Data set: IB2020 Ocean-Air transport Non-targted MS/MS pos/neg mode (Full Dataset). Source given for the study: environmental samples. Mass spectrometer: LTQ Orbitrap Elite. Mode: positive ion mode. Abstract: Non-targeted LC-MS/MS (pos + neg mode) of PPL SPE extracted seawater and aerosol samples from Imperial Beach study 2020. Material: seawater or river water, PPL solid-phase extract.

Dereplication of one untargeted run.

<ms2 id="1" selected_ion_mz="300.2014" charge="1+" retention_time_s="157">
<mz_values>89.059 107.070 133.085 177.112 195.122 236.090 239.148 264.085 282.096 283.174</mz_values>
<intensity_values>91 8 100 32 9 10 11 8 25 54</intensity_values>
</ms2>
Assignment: Best structure, with high confidence: Hexaethylene glycol, OCCOCCOCCOCCOCCOCCO (C12H26O7, [M+NH4]+).
Chance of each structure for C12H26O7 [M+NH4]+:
  Hexaethylene glycol, OCCOCCOCCOCCOCCOCCO (0.92)
  other (0.08)
Peak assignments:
  m/z 283.174 C12H27O7+ loss of NH3
  m/z 239.148 C10H23O6+ (*OCCOCCOCCOCCOCCO)
  m/z 195.122 C8H19O5+ (*OCCOCCOCCOCCO)
  m/z 133.085 C6H13O3+ (*CCOCCOCCO)
  m/z 107.070 C4H11O3+ (*OCCOCCO)
  m/z 89.059 C4H9O2+ (*CCOCCO)

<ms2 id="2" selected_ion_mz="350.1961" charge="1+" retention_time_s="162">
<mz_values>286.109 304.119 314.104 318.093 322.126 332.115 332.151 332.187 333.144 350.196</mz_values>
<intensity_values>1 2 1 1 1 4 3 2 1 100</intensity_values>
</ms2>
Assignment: Unknown.

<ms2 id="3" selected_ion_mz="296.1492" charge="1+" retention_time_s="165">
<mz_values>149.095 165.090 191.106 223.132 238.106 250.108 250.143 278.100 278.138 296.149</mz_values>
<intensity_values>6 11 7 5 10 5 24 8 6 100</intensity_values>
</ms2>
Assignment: C15H22NO5+; most likely C15H21NO5 as [M+H]+. No structure assigned.
Peak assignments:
  m/z 296.149 C15H22NO5+ (precursor)
  m/z 278.138 C15H20NO4+ loss of H2O
  m/z 250.143 C14H20NO3+ loss of CH2O2
  m/z 238.106 C12H16NO4+ loss of C3H6O
  m/z 223.132 C13H19O3+ loss of C2H3NO2
  m/z 191.106 C12H15O2+
  m/z 165.090 C10H13O2+
  m/z 149.095 C10H13O+

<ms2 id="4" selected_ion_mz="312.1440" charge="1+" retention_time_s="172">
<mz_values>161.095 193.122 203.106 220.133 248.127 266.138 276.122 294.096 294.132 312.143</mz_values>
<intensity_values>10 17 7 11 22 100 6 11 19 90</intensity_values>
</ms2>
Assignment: [M+H]+ of 3-Pyrrolidineacetic acid, 2-carboxy-4-[(1Z,3E,5R)-5-carboxy-1-methyl-1,3-hexadien-1-yl]-, (2S,3S,4S)- (C15H21NO6); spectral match. CC(=CC=CC(C)C(=O)O)C1CNC(C(=O)O)C1CC(=O)O.
Peak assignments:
  m/z 312.143 C15H22NO6+ (precursor)
  m/z 294.132 C15H20NO5+ loss of H2O
  m/z 266.138 C14H20NO4+ loss of CH2O2
  m/z 248.127 C14H18NO3+ loss of CH2O2 + H2O
  m/z 220.133 C13H18NO2+ loss of C2H4O4
  m/z 203.106 C13H15O2+
  m/z 193.122 C12H17O2+
  m/z 161.095 C11H13O+

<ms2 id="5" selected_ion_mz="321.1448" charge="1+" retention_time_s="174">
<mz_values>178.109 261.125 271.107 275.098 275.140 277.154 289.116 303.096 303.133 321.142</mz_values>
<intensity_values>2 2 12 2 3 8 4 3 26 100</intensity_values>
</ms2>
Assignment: Composition C16H21N2O5+; not identified further.
Peak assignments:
  m/z 321.142 C16H21N2O5+ (precursor)
  m/z 303.133 C16H19N2O4+ loss of H2O
  m/z 289.116 C15H17N2O4+ loss of CH4O
  m/z 277.154 C15H21N2O3+ loss of CO2
  m/z 271.107 C15H15N2O3+ loss of CH6O2

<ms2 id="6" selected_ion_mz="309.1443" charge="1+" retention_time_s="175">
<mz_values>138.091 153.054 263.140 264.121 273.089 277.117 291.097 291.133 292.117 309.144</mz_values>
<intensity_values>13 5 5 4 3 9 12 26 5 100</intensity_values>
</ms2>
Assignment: Composition C15H21N2O5+; not identified further.
Peak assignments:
  m/z 309.144 C15H21N2O5+ (precursor)
  m/z 292.117 C15H18NO5+ loss of NH3
  m/z 291.133 C15H19N2O4+ loss of H2O
  m/z 277.117 C14H17N2O4+ loss of CH4O
  m/z 264.121 C14H18NO4+ loss of CH3NO
  m/z 153.054 C8H9O3+
  m/z 138.091 C8H12NO+

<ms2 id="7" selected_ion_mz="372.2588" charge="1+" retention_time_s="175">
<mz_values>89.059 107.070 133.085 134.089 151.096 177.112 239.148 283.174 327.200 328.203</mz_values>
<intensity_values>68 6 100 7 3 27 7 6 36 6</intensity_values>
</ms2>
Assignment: C16H38NO8+; most likely C16H34O8 as [M+NH4]+. No structure assigned.
Chance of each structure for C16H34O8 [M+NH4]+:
  CCOCCOCCOCCOCCOCCOCCOCCO (0.30)
  other (0.70)
Peak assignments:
  m/z 327.200 C14H31O8+ loss of C2H7N
  m/z 283.174 C12H27O7+ loss of C4H11NO
  m/z 239.148 C10H23O6+
  m/z 177.112 C8H17O4+
  m/z 133.085 C6H13O3+
  m/z 107.070 C4H11O3+
  m/z 89.059 C4H9O2+

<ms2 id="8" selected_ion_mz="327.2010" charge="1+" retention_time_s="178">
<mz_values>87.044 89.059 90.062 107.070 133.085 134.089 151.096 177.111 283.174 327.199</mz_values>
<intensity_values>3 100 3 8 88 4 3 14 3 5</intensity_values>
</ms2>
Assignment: Composition C14H31O8+; not identified further.
Peak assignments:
  m/z 327.199 C14H31O8+ (precursor)
  m/z 177.111 C8H17O4+
  m/z 133.085 C6H13O3+
  m/z 107.070 C4H11O3+
  m/z 89.059 C4H9O2+

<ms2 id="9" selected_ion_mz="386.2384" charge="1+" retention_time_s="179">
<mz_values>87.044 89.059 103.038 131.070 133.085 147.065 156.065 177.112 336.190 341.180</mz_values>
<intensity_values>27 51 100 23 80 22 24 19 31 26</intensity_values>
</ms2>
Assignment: Composition C16H36NO9+; not identified further.
Peak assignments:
  m/z 341.180 C14H29O9+ loss of C2H7N
  m/z 177.112 C8H17O4+
  m/z 156.065 C7H10NO3+
  m/z 147.065 C6H11O4+
  m/z 133.085 C6H13O3+
  m/z 131.070 C6H11O3+
  m/z 103.038 C4H7O3+
  m/z 89.059 C4H9O2+
  m/z 87.044 C4H7O2+

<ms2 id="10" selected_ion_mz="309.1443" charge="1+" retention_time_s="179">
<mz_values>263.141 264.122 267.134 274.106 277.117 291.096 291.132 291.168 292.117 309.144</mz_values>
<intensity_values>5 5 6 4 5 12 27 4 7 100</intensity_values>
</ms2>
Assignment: Composition C15H21N2O5+; not identified further.
Peak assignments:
  m/z 309.144 C15H21N2O5+ (precursor)
  m/z 292.117 C15H18NO5+ loss of NH3
  m/z 291.132 C15H19N2O4+ loss of H2O
  m/z 277.117 C14H17N2O4+ loss of CH4O
  m/z 274.106 C15H16NO4+ loss of H2O + NH3
  m/z 267.134 C13H19N2O4+ loss of C2H2O
  m/z 264.122 C14H18NO4+ loss of CH3NO

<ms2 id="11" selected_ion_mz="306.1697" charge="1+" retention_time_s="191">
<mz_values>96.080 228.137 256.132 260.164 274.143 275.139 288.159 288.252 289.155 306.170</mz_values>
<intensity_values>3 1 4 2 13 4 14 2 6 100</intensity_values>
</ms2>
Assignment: C17H24NO4+; most likely C17H23NO4 as [M+H]+. No structure assigned.
Chance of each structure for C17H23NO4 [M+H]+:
  COC1CC=C2CCN3CCCC4(O)COC(=O)C=C4C23C1 (0.21)
  COC1CC=C2CCN3CCCC4(CO)OC(=O)C=C4C23C1 (0.06)
  CCC1=CC2CC3(OC(=O)C=C13)C1CCC(C(OC)OC)N21 (0.04)
  COC(=O)CCC1CC2=CC(=O)OC23CC1N1CCCCC13 (in silico) (0.03)
  other (0.66)
Peak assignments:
  m/z 306.170 C17H24NO4+ (precursor)
  m/z 288.159 C17H22NO3+ loss of H2O
  m/z 274.143 C16H20NO3+ loss of CH4O
  m/z 260.164 C16H22NO2+ loss of CH2O2
  m/z 256.132 C16H18NO2+ loss of CH6O2
  m/z 228.137 C15H18NO+ loss of C2H6O3
  m/z 96.080 C6H10N+

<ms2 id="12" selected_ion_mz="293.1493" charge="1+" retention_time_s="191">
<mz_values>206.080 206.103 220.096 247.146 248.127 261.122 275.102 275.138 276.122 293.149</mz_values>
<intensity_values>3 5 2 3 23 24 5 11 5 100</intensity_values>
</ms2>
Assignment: C15H21N2O4+; most likely C15H20N2O4 as [M+H]+. No structure assigned.
Chance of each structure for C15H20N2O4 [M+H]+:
  Bripiodionen, CC(C)C1OC(=C2C(=O)C(CC(N)=O)N=C2O)C=CC1C (0.12)
  Epiderstatin, CC1CC(C)C(O)=NC1=CC(=O)CC1CC(=O)N=C(O)C1 (0.09)
  other (0.79)
Peak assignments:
  m/z 293.149 C15H21N2O4+ (precursor)
  m/z 276.122 C15H18NO4+ loss of NH3
  m/z 275.138 C15H19N2O3+ loss of H2O
  m/z 261.122 C14H17N2O3+ loss of CH4O
  m/z 248.127 C14H18NO3+ loss of CH3NO
  m/z 220.096 C12H14NO3+ loss of C3H7NO
  m/z 206.103 C11H14N2O2+•
  m/z 206.080 C11H12NO3+ loss of C4H9NO

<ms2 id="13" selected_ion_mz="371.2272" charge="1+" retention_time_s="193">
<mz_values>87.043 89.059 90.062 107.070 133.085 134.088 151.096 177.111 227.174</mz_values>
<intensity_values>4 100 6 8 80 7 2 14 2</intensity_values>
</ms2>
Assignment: Composition C16H35O9+; not identified further. Class: Organooxygen compounds.
Peak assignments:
  m/z 177.111 C8H17O4+
  m/z 133.085 C6H13O3+
  m/z 107.070 C4H11O3+
  m/z 89.059 C4H9O2+
  m/z 87.043 C4H7O2+

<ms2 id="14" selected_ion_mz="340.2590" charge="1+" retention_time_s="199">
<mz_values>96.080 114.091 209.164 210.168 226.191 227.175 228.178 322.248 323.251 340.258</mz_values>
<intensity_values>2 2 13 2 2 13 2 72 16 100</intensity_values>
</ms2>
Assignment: Composition C18H34N3O3+; not identified further. Class: Lactams.
Peak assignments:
  m/z 340.258 C18H34N3O3+ (precursor)
  m/z 322.248 C18H32N3O2+ loss of H2O
  m/z 227.175 C12H23N2O2+
  m/z 209.164 C12H21N2O+

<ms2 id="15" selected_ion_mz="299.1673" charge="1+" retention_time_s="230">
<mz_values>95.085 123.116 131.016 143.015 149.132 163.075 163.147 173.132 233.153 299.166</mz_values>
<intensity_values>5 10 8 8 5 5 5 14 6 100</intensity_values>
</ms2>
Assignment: Best ion formula, uncertain: C16H27O3S+.
Peak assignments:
  m/z 299.166 C16H27O3S+ (precursor)
  m/z 233.153 C15H21O2+ loss of CH6OS
  m/z 173.132 C13H17+
  m/z 163.147 C12H19+
  m/z 163.075 C10H11O2+
  m/z 149.132 C11H17+
  m/z 143.015 C6H7O2S+
  m/z 131.016 C5H7O2S+
  m/z 123.116 C9H15+
  m/z 95.085 C7H11+

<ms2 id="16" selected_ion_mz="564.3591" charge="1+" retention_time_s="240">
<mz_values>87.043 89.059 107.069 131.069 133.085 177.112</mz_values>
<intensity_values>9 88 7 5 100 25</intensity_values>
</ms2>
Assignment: Level 3: C24H50O13 | [M+NH4]+ | dodecaethylene glycol or isomer | OCCOCCOCCOCCOCCOCCOCCOCCOCCOCCOCCOCCO.
Peak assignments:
  m/z 177.112 C8H17O4+
  m/z 133.085 C6H13O3+
  m/z 131.069 C6H11O3+
  m/z 89.059 C4H9O2+
  m/z 87.043 C4H7O2+

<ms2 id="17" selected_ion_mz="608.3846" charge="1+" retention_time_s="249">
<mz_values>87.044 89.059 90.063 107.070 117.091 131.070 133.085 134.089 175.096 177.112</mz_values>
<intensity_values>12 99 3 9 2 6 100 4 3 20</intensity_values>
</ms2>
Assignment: Tentative: HO-PEG13-OH (C26H54O14, [M+NH4]+), C(COCCOCCOCCOCCOCCOCCOCCOCCOCCOCCOCCO)OCCO, or a close isomer.
Peak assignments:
  m/z 177.112 C8H17O4+
  m/z 133.085 C6H13O3+
  m/z 117.091 C6H13O2+
  m/z 89.059 C4H9O2+
  m/z 87.044 C4H7O2+

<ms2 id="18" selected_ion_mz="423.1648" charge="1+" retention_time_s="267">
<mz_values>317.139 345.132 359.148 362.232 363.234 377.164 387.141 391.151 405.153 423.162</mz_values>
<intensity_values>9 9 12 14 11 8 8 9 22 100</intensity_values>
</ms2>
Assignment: Composition C21H27O9+; not identified further.
Peak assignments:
  m/z 423.162 C21H27O9+ (precursor)
  m/z 405.153 C21H25O8+ loss of H2O
  m/z 387.141 C21H23O7+ loss of 2 H2O
  m/z 359.148 C20H23O6+ loss of CH2O2 + H2O
  m/z 345.132 C19H21O6+ loss of C2H6O3

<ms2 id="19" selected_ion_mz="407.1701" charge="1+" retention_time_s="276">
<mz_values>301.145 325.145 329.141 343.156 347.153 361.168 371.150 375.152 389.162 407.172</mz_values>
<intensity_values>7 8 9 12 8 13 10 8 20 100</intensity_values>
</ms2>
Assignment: No confident match or formula.

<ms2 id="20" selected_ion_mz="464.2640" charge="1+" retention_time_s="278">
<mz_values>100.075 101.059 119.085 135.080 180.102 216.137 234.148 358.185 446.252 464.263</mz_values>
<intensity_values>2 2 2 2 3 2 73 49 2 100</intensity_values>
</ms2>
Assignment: Best ion formula, uncertain: C25H38NO7+.
Peak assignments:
  m/z 464.263 C25H38NO7+ (precursor)
  m/z 358.185 C17H28NO7+
  m/z 234.148 C14H20NO2+
  m/z 180.102 C10H14NO2+
